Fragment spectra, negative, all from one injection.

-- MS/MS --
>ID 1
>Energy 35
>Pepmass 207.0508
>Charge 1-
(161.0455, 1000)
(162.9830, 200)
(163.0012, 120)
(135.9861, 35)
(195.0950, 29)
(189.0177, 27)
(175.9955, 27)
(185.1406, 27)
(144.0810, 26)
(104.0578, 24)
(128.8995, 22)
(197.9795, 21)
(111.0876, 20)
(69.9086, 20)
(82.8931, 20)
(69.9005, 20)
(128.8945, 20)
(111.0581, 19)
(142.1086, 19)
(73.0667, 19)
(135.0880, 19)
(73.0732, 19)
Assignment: Composition C7H11O7-; not identified further. Eluted at 451 s.
Fragment ions: 161.0455 C6H9O5- (CH2O2 lost)

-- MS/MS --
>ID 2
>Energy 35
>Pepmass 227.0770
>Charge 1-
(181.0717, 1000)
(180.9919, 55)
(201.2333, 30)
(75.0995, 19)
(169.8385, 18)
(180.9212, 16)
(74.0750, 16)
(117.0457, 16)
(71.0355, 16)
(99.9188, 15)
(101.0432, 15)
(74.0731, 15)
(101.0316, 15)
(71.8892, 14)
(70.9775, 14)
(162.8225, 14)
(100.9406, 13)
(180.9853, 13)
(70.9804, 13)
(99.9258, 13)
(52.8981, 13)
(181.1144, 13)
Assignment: Composition C7H15O8-; not identified further. Eluted at 501 s.
Fragment ions: 181.0717 C6H13O6- (CH2O2 lost)

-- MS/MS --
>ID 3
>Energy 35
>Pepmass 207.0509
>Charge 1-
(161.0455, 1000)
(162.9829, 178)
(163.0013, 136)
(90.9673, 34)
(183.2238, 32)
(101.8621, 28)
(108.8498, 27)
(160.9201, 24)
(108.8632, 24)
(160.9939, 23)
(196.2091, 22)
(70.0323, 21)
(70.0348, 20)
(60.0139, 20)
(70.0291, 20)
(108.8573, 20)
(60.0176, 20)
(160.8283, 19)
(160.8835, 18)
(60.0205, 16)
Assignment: Composition C7H11O7-; not identified further. Eluted at 509 s.
Fragment ions: 161.0455 C6H9O5- (CH2O2 lost)

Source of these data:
Listed for the study as a whole: Petroselinum crispum, blank sample
Instrument: LTQ-FT (Thermo Fisher Scientific)
This injection: treatment: cultivation shelf grown; cultivar: Paramount; tissue: root
Dataset: LC-MS analysis of parsley
Accession: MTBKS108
